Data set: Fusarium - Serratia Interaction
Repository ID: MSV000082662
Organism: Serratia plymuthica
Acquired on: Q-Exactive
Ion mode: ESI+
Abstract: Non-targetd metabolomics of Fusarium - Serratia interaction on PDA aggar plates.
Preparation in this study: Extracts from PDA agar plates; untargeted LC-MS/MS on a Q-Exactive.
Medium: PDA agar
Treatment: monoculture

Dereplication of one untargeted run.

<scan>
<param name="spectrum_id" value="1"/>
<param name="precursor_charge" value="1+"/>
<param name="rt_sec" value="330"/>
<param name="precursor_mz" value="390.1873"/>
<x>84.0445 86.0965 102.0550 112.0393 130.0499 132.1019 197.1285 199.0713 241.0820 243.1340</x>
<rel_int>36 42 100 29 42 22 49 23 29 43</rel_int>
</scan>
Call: C16H28N3O8+; most likely C16H27N3O8 as [M+H]+. No structure assigned. (p = 0.99).
Assigned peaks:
- 84.0445: C4H6NO+
- 86.0965: C5H12N+
- 102.0550: C4H8NO2+
- 112.0393: C5H6NO2+
- 130.0499: C5H8NO3+
- 132.1019: C6H14NO2+
- 197.1285: C10H17N2O2+
- 199.0713: C8H11N2O4+
- 241.0820: C10H13N2O5+
- 243.1340: C11H19N2O4+

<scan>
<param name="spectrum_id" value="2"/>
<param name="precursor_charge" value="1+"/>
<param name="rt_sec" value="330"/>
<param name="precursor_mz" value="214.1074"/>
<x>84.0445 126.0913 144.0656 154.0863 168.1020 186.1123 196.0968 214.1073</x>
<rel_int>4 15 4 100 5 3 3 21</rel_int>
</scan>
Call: Ion formula C10H16NO4+; adduct and structure open. (p = 1.00).
Assigned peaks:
- 126.0913: C7H12NO+ (loss of C3H4O3)
- 154.0863: C8H12NO2+ (loss of C2H4O2)
- 168.1020: C9H14NO2+ (loss of CH2O2)
- 214.1073: C10H16NO4+ (precursor)

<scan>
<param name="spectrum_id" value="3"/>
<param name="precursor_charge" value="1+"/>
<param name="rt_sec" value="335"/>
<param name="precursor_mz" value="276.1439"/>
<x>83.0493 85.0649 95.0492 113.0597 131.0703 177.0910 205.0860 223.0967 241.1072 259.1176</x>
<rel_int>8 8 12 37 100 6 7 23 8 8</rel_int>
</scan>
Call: Ion formula C12H22NO6+; adduct and structure open. (p = 1.00).
Assigned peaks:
- 83.0493: C5H7O+
- 85.0649: C5H9O+
- 95.0492: C6H7O+
- 113.0597: C6H9O2+
- 131.0703: C6H11O3+
- 177.0910: C11H13O2+ (loss of CH9NO4)
- 205.0860: C12H13O3+ (loss of H9NO3)
- 223.0967: C12H15O4+ (loss of 2 H2O + NH3)
- 241.1072: C12H17O5+ (loss of H2O + NH3)
- 259.1176: C12H19O6+ (loss of NH3)

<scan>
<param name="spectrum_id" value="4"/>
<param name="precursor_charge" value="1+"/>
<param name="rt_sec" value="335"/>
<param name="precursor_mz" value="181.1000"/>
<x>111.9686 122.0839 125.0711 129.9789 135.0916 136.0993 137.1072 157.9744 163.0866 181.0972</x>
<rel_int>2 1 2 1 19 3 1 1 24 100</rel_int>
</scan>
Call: Ion formula C9H13N2O2+; adduct and structure open. (p = 0.91).
Assigned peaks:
- 125.0711: C6H9N2O+ (loss of C3H4O)
- 135.0916: C8H11N2+ (loss of CH2O2)
- 136.0993: C8H12N2+•
- 163.0866: C9H11N2O+ (loss of H2O)
- 181.0972: C9H13N2O2+ (precursor)

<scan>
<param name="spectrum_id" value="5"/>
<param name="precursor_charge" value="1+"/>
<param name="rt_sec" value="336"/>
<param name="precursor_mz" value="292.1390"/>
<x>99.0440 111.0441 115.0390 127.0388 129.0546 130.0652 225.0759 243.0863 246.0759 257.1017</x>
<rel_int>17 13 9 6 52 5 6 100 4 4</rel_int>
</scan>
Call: C12H22NO7+; most likely C12H18O7 as [M+NH4]+. No structure assigned. (p = 1.00).
Assigned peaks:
- 99.0440: C5H7O2+
- 111.0441: C6H7O2+
- 115.0390: C5H7O3+
- 127.0388: C6H7O3+
- 129.0546: C6H9O3+
- 225.0759: C11H13O5+ (loss of CH9NO2)
- 243.0863: C11H15O6+ (loss of CH7NO)
- 257.1017: C12H17O6+ (loss of H2O + NH3)
